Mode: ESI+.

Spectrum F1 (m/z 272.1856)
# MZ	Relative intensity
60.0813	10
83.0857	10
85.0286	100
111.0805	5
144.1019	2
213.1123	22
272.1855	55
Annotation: [M+H]+ of CAR 7:1, C14H25NO4 (rule-based lipid annotation). It comes off at 2.4 min.
Fragment ions: 60.0813 = C3H10N+ | 83.0857 = C6H11+ | 85.0286 = C4H5O2+ | 111.0805 = C7H11O+ | 213.1123 = C11H17O4+ loss of C3H9N | 272.1855 = C14H26NO4+ precursor

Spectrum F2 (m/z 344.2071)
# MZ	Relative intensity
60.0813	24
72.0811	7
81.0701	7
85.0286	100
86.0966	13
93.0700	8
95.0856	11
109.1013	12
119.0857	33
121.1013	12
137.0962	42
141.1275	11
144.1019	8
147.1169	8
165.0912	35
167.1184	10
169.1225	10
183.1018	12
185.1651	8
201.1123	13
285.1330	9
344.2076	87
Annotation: Fragments are those of a acylcarnitine. Mass fits CAR 10:2;O2, C17H29NO6, as [M+H]+. It comes off at 2.5 min.
Fragment ions: 60.0813 = C3H10N+ | 72.0811 = C4H10N+ | 81.0701 = C6H9+ | 85.0286 = C4H5O2+ | 86.0966 = C5H12N+ | 93.0700 = C7H9+ | 95.0856 = C7H11+ | 109.1013 = C8H13+ | 119.0857 = C9H11+ | 121.1013 = C9H13+ | 137.0962 = C9H13O+ | 141.1275 = C9H17O+ | 144.1019 = C7H14NO2+ | 147.1169 = C11H15+ | 165.0912 = C10H13O2+ | 169.1225 = C10H17O2+ | 183.1018 = C10H15O3+ | 201.1123 = C10H17O4+ | 285.1330 = C14H21O6+ loss of C3H9N | 344.2076 = C17H30NO6+ precursor

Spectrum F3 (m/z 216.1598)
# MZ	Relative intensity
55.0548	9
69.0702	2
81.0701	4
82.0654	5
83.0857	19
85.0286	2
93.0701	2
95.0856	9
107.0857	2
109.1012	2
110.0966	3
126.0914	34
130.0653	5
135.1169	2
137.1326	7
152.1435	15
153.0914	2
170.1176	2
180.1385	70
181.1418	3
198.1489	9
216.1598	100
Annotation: Ion formula C11H22NO3+; adduct and structure open. Confidence 1.00. It comes off at 2.3 min.
Fragment ions: 55.0548 = C4H7+ | 81.0701 = C6H9+ | 82.0654 = C5H8N+ | 83.0857 = C6H11+ | 95.0856 = C7H11+ | 126.0914 = C7H12NO+ loss of C4H10O2 | 137.1326 = C10H17+ loss of CH5NO3 | 152.1435 = C10H18N+ loss of CH2O2 + H2O | 180.1385 = C11H18NO+ loss of 2 H2O | 198.1489 = C11H20NO2+ loss of H2O | 216.1598 = C11H22NO3+ precursor

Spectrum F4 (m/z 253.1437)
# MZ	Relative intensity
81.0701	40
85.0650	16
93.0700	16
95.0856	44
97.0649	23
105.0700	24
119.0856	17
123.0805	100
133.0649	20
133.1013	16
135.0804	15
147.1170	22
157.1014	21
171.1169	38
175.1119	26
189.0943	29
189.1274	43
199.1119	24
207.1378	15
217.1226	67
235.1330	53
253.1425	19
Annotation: Ion formula C14H21O4+; adduct and structure open. Confidence 1.00. It comes off at 2.5 min.
Fragment ions: 81.0701 = C6H9+ | 85.0650 = C5H9O+ | 93.0700 = C7H9+ | 95.0856 = C7H11+ | 97.0649 = C6H9O+ | 105.0700 = C8H9+ | 119.0856 = C9H11+ | 123.0805 = C8H11O+ | 133.0649 = C9H9O+ | 133.1013 = C10H13+ | 135.0804 = C9H11O+ | 147.1170 = C11H15+ | 157.1014 = C12H13+ loss of C2H8O4 | 171.1169 = C13H15+ loss of CH6O4 | 175.1119 = C12H15O+ loss of C2H6O3 | 189.1274 = C13H17O+ loss of CH2O2 + H2O | 199.1119 = C14H15O+ loss of 3 H2O | 207.1378 = C13H19O2+ loss of CH2O2 | 217.1226 = C14H17O2+ loss of 2 H2O | 235.1330 = C14H19O3+ loss of H2O | 253.1425 = C14H21O4+ precursor

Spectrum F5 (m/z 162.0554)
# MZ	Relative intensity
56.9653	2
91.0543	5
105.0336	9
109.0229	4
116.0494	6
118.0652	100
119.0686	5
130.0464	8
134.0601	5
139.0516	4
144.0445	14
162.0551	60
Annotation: C9H7NO2, seen as [M+H]+. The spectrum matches Indole-3-carboxylic acid, O=C(O)c1c[nH]c2ccccc12 (MSI level 2). Class: Organoheterocyclic compounds > Indoles and derivatives. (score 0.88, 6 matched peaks). It comes off at 2.2 min.
Fragment ions: 91.0543 = C7H7+ loss of C2HNO2 | 116.0494 = C8H6N+ loss of CH2O2 | 118.0652 = C8H8N+ loss of CO2 | 134.0601 = C8H8NO+ loss of CO | 144.0445 = C9H6NO+ loss of H2O | 162.0551 = C9H8NO2+ precursor

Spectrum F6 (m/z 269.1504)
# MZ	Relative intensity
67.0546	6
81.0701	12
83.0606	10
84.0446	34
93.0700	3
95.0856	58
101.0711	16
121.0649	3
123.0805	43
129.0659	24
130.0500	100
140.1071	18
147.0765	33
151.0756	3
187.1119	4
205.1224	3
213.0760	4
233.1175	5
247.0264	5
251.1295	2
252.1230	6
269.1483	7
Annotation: C13H21N2O4+; most likely C13H20N2O4 as [M+H]+. No structure assigned. Class: Carboxylic acids and derivatives. Confidence 0.75. It comes off at 2.4 min.
Fragment ions: 67.0546 = C5H7+ | 81.0701 = C6H9+ | 83.0606 = C4H7N2+ | 84.0446 = C4H6NO+ | 95.0856 = C7H11+ | 101.0711 = C4H9N2O+ | 123.0805 = C8H11O+ | 129.0659 = C5H9N2O2+ | 130.0500 = C5H8NO3+ | 140.1071 = C8H14NO+ | 147.0765 = C5H11N2O3+ | 252.1230 = C13H18NO4+ loss of NH3 | 269.1483 = C13H21N2O4+ precursor

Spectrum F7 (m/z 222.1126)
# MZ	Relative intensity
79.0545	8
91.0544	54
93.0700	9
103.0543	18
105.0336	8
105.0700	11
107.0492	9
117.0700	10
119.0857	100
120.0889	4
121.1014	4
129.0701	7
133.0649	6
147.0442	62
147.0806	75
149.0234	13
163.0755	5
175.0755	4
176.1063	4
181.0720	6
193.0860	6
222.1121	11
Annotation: Ion formula C12H16NO3+; adduct and structure open. Class: Carboxylic acids and derivatives. Confidence 1.00. It comes off at 2.3 min.
Fragment ions: 79.0545 = C6H7+ | 91.0544 = C7H7+ | 93.0700 = C7H9+ | 103.0543 = C8H7+ | 105.0336 = C7H5O+ | 105.0700 = C8H9+ | 107.0492 = C7H7O+ | 117.0700 = C9H9+ | 119.0857 = C9H11+ | 129.0701 = C10H9+ loss of C2H7NO3 | 133.0649 = C9H9O+ loss of C3H7NO2 | 147.0442 = C9H7O2+ loss of C3H9NO | 147.0806 = C10H11O+ loss of C2H5NO2 | 149.0234 = C8H5O3+ loss of C4H11N | 163.0755 = C10H11O2+ loss of C2H5NO | 176.1063 = C11H14NO+ loss of CH2O2 | 193.0860 = C11H13O3+ loss of CH3N | 222.1121 = C12H16NO3+ precursor

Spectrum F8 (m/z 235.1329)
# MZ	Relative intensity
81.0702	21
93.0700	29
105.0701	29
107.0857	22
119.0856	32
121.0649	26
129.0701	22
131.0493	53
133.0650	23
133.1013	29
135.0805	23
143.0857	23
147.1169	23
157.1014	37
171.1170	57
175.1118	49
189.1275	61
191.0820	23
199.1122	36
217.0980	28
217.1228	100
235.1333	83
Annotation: Ion formula C14H19O3+; adduct and structure open. Confidence 1.00. It comes off at 2.5 min.
Fragment ions: 81.0702 = C6H9+ | 93.0700 = C7H9+ | 105.0701 = C8H9+ | 107.0857 = C8H11+ | 119.0856 = C9H11+ | 121.0649 = C8H9O+ | 129.0701 = C10H9+ | 131.0493 = C9H7O+ | 133.0650 = C9H9O+ | 133.1013 = C10H13+ | 135.0805 = C9H11O+ | 143.0857 = C11H11+ loss of C3H8O3 | 147.1169 = C11H15+ loss of C3H4O3 | 157.1014 = C12H13+ loss of C2H6O3 | 171.1170 = C13H15+ loss of CH2O2 + H2O | 175.1118 = C12H15O+ loss of C2H4O2 | 189.1275 = C13H17O+ loss of CH2O2 | 199.1122 = C14H15O+ loss of 2 H2O | 217.1228 = C14H17O2+ loss of H2O | 235.1333 = C14H19O3+ precursor

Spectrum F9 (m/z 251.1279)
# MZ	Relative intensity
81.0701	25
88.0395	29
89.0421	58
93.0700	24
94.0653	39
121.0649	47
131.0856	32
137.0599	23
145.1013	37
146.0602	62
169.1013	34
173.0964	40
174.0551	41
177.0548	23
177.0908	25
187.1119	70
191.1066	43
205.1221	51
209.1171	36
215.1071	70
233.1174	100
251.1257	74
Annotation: Unknown. It comes off at 2.3 min.

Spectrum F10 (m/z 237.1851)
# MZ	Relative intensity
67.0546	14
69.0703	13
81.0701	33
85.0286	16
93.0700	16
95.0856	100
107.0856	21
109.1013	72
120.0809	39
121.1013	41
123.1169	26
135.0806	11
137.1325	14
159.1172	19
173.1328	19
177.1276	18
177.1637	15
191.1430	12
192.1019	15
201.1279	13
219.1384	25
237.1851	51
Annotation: Precursor ion composition C15H25O2+; no structure assigned. It comes off at 2.4 min.
Fragment ions: 67.0546 = C5H7+ | 69.0703 = C5H9+ | 81.0701 = C6H9+ | 85.0286 = C4H5O2+ | 93.0700 = C7H9+ | 95.0856 = C7H11+ | 107.0856 = C8H11+ | 109.1013 = C8H13+ | 121.1013 = C9H13+ | 123.1169 = C9H15+ | 135.0806 = C9H11O+ | 137.1325 = C10H17+ | 159.1172 = C12H15+ loss of C3H10O2 | 173.1328 = C13H17+ loss of C2H8O2 | 177.1276 = C12H17O+ loss of C3H8O | 177.1637 = C13H21+ loss of C2H4O2 | 191.1430 = C13H19O+ loss of C2H6O | 237.1851 = C15H25O2+ precursor

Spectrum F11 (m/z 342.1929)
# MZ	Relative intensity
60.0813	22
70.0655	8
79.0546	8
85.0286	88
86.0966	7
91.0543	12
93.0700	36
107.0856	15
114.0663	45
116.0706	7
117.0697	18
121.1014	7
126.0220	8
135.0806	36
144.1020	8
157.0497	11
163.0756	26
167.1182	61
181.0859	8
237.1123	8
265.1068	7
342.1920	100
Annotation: Level 3: CAR 10:3;O2 | C17H27NO6 | [M+H]+. It comes off at 2.4 min.
Fragment ions: 60.0813 = C3H10N+ | 70.0655 = C4H8N+ | 79.0546 = C6H7+ | 85.0286 = C4H5O2+ | 86.0966 = C5H12N+ | 91.0543 = C7H7+ | 93.0700 = C7H9+ | 107.0856 = C8H11+ | 117.0697 = C9H9+ | 121.1014 = C9H13+ | 135.0806 = C9H11O+ | 144.1020 = C7H14NO2+ | 157.0497 = C7H9O4+ | 163.0756 = C10H11O2+ | 181.0859 = C10H13O3+ | 237.1123 = C13H17O4+ | 265.1068 = C14H17O5+ loss of C3H11NO | 342.1920 = C17H28NO6+ precursor

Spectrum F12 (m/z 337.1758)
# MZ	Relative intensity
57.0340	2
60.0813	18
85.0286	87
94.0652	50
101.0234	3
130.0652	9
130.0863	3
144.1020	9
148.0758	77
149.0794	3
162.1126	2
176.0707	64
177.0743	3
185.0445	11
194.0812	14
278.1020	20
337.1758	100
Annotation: C17H25N2O5+; most likely C17H24N2O5 as [M+H]+. No structure assigned. Confidence 0.90. It comes off at 2.3 min.
Fragment ions: 60.0813 = C3H10N+ | 85.0286 = C4H5O2+ | 94.0652 = C6H8N+ | 130.0652 = C9H8N+ | 144.1020 = C7H14NO2+ | 148.0758 = C9H10NO+ | 176.0707 = C10H10NO2+ | 185.0445 = C8H9O5+ | 194.0812 = C10H12NO3+ | 278.1020 = C14H16NO5+ loss of C3H9N | 337.1758 = C17H25N2O5+ precursor
Chance of each structure for C17H24N2O5 [M+H]+: C[N+](C)(C)CC(CC(=O)[O-])OC(=O)CCC(=O)Nc1ccccc1 (in silico) 0.22 | not listed 0.78

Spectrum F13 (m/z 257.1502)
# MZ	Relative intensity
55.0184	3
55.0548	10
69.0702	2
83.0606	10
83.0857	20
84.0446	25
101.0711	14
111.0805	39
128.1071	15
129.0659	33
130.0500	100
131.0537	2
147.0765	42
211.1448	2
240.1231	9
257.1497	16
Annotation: Ion formula C12H21N2O4+; adduct and structure open. Confidence 1.00. It comes off at 2.3 min.
Fragment ions: 55.0548 = C4H7+ | 83.0606 = C4H7N2+ | 83.0857 = C6H11+ | 84.0446 = C4H6NO+ | 101.0711 = C4H9N2O+ | 111.0805 = C7H11O+ | 128.1071 = C7H14NO+ | 129.0659 = C5H9N2O2+ | 130.0500 = C5H8NO3+ | 147.0765 = C5H11N2O3+ | 240.1231 = C12H18NO4+ loss of NH3 | 257.1497 = C12H21N2O4+ precursor

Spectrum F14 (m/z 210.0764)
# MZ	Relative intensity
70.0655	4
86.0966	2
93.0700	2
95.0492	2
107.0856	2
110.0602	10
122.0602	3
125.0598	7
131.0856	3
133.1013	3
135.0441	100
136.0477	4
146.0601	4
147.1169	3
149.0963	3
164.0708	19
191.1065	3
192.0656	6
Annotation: C10H12NO4+; most likely C10H11NO4 as [M+H]+. No structure assigned. Confidence 0.95. It comes off at 2.2 min.
Fragment ions: 70.0655 = C4H8N+ | 110.0602 = C6H8NO+ | 125.0598 = C7H9O2+ loss of C3H3NO2 | 135.0441 = C8H7O2+ loss of C2H5NO2 | 164.0708 = C9H10NO2+ loss of CH2O2 | 192.0656 = C10H10NO3+ loss of H2O

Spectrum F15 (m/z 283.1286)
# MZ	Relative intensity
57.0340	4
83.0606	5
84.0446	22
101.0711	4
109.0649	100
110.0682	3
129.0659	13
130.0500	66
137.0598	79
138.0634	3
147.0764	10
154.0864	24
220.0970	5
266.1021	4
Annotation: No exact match. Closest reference: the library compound, CC=CC=CC(=O)NC(CCC(N)=O)C(=O)O ([M+H]+ 241.1183), shifted by +42.0106 (+C2H2O). Ion C13H19N2O5+, neutral C13H18N2O5. The formula is firmer than the structure. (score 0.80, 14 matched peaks). It comes off at 2.3 min.
Fragment ions: 57.0340 = C3H5O+ | 83.0606 = C4H7N2+ | 84.0446 = C4H6NO+ | 101.0711 = C4H9N2O+ | 109.0649 = C7H9O+ | 129.0659 = C5H9N2O2+ | 130.0500 = C5H8NO3+ | 137.0598 = C8H9O2+ | 147.0764 = C5H11N2O3+ | 154.0864 = C8H12NO2+ | 266.1021 = C13H16NO5+ loss of NH3

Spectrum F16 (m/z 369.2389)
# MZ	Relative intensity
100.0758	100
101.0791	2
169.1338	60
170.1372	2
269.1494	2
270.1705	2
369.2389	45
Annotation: Ion formula probably C19H33N2O5+. Confidence 0.90. It comes off at 2.4 min.
Fragment ions: 100.0758 = C5H10NO+ | 169.1338 = C9H17N2O+ | 369.2389 = C19H33N2O5+ precursor

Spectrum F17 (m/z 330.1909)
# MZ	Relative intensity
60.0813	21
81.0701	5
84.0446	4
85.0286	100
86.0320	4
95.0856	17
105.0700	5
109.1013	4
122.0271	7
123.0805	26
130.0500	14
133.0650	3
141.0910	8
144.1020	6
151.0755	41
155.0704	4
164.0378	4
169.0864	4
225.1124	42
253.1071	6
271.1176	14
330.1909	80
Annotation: Level 3: CAR 9:2;O2 | C16H27NO6 | [M+H]+. It comes off at 2.2 min.
Fragment ions: 60.0813 = C3H10N+ | 81.0701 = C6H9+ | 84.0446 = C4H6NO+ | 85.0286 = C4H5O2+ | 95.0856 = C7H11+ | 105.0700 = C8H9+ | 123.0805 = C8H11O+ | 130.0500 = C5H8NO3+ | 141.0910 = C8H13O2+ | 144.1020 = C7H14NO2+ | 151.0755 = C9H11O2+ | 155.0704 = C8H11O3+ | 225.1124 = C12H17O4+ | 253.1071 = C13H17O5+ loss of C3H11NO | 271.1176 = C13H19O6+ loss of C3H9N | 330.1909 = C16H28NO6+ precursor

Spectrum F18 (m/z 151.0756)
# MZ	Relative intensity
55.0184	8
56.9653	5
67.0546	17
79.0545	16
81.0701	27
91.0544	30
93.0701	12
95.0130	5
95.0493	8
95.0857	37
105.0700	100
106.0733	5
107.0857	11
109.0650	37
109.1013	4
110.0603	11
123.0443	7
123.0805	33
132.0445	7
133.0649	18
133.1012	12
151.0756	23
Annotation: Ion formula C9H11O2+; adduct and structure open. Confidence 1.00. Possibly an in-source product of F17. It comes off at 2.3 min.
Fragment ions: 55.0184 = C3H3O+ loss of C6H8O | 67.0546 = C5H7+ loss of C4H4O2 | 79.0545 = C6H7+ loss of C3H4O2 | 81.0701 = C6H9+ loss of C3H2O2 | 91.0544 = C7H7+ loss of C2H4O2 | 93.0701 = C7H9+ loss of C2H2O2 | 95.0130 = C5H3O2+ loss of C4H8 | 95.0493 = C6H7O+ loss of C3H4O | 95.0857 = C7H11+ loss of C2O2 | 105.0700 = C8H9+ loss of CH2O2 | 107.0857 = C8H11+ loss of CO2 | 109.0650 = C7H9O+ loss of C2H2O | 123.0443 = C7H7O2+ loss of C2H4 | 123.0805 = C8H11O+ loss of CO | 133.0649 = C9H9O+ loss of H2O | 151.0756 = C9H11O2+ precursor

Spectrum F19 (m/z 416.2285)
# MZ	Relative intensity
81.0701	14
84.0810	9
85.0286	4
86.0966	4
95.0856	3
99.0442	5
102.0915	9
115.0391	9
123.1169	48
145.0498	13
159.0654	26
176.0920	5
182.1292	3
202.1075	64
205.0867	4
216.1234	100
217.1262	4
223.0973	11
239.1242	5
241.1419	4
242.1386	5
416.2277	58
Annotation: C20H34NO8+; most likely C20H33NO8 as [M+H]+. No structure assigned. Confidence 0.94. It comes off at 2.3 min.
Fragment ions: 81.0701 = C6H9+ | 84.0810 = C5H10N+ | 85.0286 = C4H5O2+ | 99.0442 = C5H7O2+ | 102.0915 = C5H12NO+ | 115.0391 = C5H7O3+ | 123.1169 = C9H15+ | 145.0498 = C6H9O4+ | 159.0654 = C7H11O4+ | 176.0920 = C7H14NO4+ | 202.1075 = C9H16NO4+ | 205.0867 = C12H13O3+ | 216.1234 = C10H18NO4+ | 223.0973 = C12H15O4+ | 242.1386 = C12H20NO4+ | 416.2277 = C20H34NO8+ precursor

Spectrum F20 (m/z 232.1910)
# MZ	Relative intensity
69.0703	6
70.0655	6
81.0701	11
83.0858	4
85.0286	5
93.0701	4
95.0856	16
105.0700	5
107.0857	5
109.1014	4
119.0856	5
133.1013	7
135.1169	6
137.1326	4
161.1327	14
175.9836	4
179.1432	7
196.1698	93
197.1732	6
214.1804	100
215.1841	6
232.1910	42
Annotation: Ion formula C12H26NO3+; adduct and structure open. Confidence 0.99. It comes off at 2.4 min.
Fragment ions: 69.0703 = C5H9+ | 70.0655 = C4H8N+ | 81.0701 = C6H9+ | 83.0858 = C6H11+ | 85.0286 = C4H5O2+ | 93.0701 = C7H9+ | 95.0856 = C7H11+ | 105.0700 = C8H9+ | 107.0857 = C8H11+ | 109.1014 = C8H13+ | 119.0856 = C9H11+ | 133.1013 = C10H13+ loss of C2H13NO3 | 135.1169 = C10H15+ loss of C2H11NO3 | 161.1327 = C12H17+ loss of H9NO3 | 179.1432 = C12H19O+ loss of 2 H2O + NH3 | 196.1698 = C12H22NO+ loss of 2 H2O | 214.1804 = C12H24NO2+ loss of H2O | 232.1910 = C12H26NO3+ precursor

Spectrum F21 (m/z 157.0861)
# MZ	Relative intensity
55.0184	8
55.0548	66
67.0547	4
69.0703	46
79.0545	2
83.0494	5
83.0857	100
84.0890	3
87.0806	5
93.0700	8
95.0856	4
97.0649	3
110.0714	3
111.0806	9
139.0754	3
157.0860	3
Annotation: Ion formula C8H13O3+; adduct and structure open. Confidence 1.00. It comes off at 2.3 min.
Fragment ions: 55.0184 = C3H3O+ | 55.0548 = C4H7+ | 69.0703 = C5H9+ loss of C3H4O3 | 83.0494 = C5H7O+ loss of C3H6O2 | 83.0857 = C6H11+ loss of C2H2O3 | 87.0806 = C5H11O+ loss of C3H2O2 | 93.0700 = C7H9+ loss of CH2O2 + H2O | 111.0806 = C7H11O+ loss of CH2O2 | 157.0860 = C8H13O3+ precursor

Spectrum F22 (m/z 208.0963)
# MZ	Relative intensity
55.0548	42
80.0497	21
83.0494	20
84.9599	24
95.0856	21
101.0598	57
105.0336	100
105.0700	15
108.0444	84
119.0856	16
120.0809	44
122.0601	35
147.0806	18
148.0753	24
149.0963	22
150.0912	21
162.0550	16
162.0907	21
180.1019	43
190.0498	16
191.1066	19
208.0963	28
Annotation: Ion formula C11H14NO3+; adduct and structure open. Confidence 0.97. It comes off at 2.2 min.
Fragment ions: 55.0548 = C4H7+ | 80.0497 = C5H6N+ | 83.0494 = C5H7O+ | 95.0856 = C7H11+ | 101.0598 = C5H9O2+ | 105.0336 = C7H5O+ | 105.0700 = C8H9+ | 108.0444 = C6H6NO+ | 119.0856 = C9H11+ loss of C2H3NO3 | 120.0809 = C8H10N+ loss of C3H4O3 | 122.0601 = C7H8NO+ loss of C4H6O2 | 147.0806 = C10H11O+ loss of CH3NO2 | 148.0753 = C9H10NO+ loss of C2H4O2 | 149.0963 = C10H13O+ loss of CHNO2 | 150.0912 = C9H12NO+ loss of C2H2O2 | 162.0550 = C9H8NO2+ loss of C2H6O | 162.0907 = C10H12NO+ loss of CH2O2 | 180.1019 = C10H14NO2+ loss of CO | 208.0963 = C11H14NO3+ precursor

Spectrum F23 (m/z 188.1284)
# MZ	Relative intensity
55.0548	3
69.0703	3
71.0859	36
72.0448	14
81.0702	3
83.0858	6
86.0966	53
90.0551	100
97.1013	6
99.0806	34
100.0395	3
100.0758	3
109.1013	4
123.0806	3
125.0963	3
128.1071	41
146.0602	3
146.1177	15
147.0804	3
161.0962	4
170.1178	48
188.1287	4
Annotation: C9H18NO3+; most likely C9H17NO3 as [M+H]+. No structure assigned. Class: Carboxylic acids and derivatives. Confidence 0.97. It comes off at 2.4 min.
Fragment ions: 71.0859 = C5H11+ | 72.0448 = C3H6NO+ | 83.0858 = C6H11+ | 86.0966 = C5H12N+ | 90.0551 = C3H8NO2+ loss of C6H10O | 97.1013 = C7H13+ loss of C2H5NO3 | 99.0806 = C6H11O+ loss of C3H7NO2 | 128.1071 = C7H14NO+ loss of C2H4O2 | 146.1177 = C7H16NO2+ loss of C2H2O | 170.1178 = C9H16NO2+ loss of H2O | 188.1287 = C9H18NO3+ precursor
Chance of each structure for C9H17NO3 [M+H]+: 2-(hexanoylamino)propanoic acid, CCCCCC(=O)NC(C)C(=O)O 0.07 | 3-(hexanoylamino)propanoic acid, CCCCCC(=O)NCCC(=O)O (in silico) 0.05 | not listed 0.88

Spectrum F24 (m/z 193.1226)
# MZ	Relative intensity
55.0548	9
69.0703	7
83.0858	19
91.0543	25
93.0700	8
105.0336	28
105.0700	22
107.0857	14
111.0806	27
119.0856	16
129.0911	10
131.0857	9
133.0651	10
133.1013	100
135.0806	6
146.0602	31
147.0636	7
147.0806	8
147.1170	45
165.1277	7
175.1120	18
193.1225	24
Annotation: Ion formula C12H17O2+; adduct and structure open. Confidence 1.00. It comes off at 2.2 min.
Fragment ions: 55.0548 = C4H7+ | 69.0703 = C5H9+ | 83.0858 = C6H11+ | 91.0543 = C7H7+ | 93.0700 = C7H9+ | 105.0336 = C7H5O+ loss of C5H12O | 105.0700 = C8H9+ loss of C4H8O2 | 107.0857 = C8H11+ loss of C4H6O2 | 111.0806 = C7H11O+ loss of C5H6O | 119.0856 = C9H11+ loss of C3H6O2 | 129.0911 = C7H13O2+ loss of C5H4 | 131.0857 = C10H11+ loss of C2H6O2 | 133.0651 = C9H9O+ loss of C3H8O | 133.1013 = C10H13+ loss of C2H4O2 | 135.0806 = C9H11O+ loss of C3H6O | 147.0806 = C10H11O+ loss of C2H6O | 147.1170 = C11H15+ loss of CH2O2 | 165.1277 = C11H17O+ loss of CO | 175.1120 = C12H15O+ loss of H2O | 193.1225 = C12H17O2+ precursor
Chance of each structure: Jasmonic acid, CCC=CCC1C(=O)CCC1CC(=O)O as [M+H-H2O]+ 0.27 | CC1(C)C2CC=C(C=CC(=O)O)C1C2 as [M+H]+ 0.08 | not listed 0.65

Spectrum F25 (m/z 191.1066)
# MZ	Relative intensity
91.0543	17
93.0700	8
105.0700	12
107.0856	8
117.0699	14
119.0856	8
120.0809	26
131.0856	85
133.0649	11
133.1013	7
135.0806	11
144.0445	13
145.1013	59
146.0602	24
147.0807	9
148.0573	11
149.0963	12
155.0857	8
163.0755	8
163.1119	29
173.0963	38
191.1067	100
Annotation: The ion is best explained as C12H15O2+. It comes off at 2.3 min.
Fragment ions: 91.0543 = C7H7+ | 93.0700 = C7H9+ loss of C5H6O2 | 105.0700 = C8H9+ loss of C4H6O2 | 107.0856 = C8H11+ loss of C4H4O2 | 117.0699 = C9H9+ loss of C3H6O2 | 119.0856 = C9H11+ loss of C3H4O2 | 131.0856 = C10H11+ loss of C2H4O2 | 133.0649 = C9H9O+ loss of C3H6O | 133.1013 = C10H13+ loss of C2H2O2 | 135.0806 = C9H11O+ loss of C3H4O | 145.1013 = C11H13+ loss of CH2O2 | 147.0807 = C10H11O+ loss of C2H4O | 149.0963 = C10H13O+ loss of C2H2O | 155.0857 = C12H11+ loss of 2 H2O | 163.0755 = C10H11O2+ loss of C2H4 | 163.1119 = C11H15O+ loss of CO | 173.0963 = C12H13O+ loss of H2O | 191.1067 = C12H15O2+ precursor

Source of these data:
Source: Homo sapiens
Acquired on: Q Exactive
Study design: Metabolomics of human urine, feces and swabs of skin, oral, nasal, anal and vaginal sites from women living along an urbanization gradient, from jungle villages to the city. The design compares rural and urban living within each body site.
Clinical group: healthy
Extract: methanol
Method: C18 positive ESI, Q Exactive
Material: urine
Study: Amerindians UrbanizationGradient
Tags: feces, urine, skin, urban
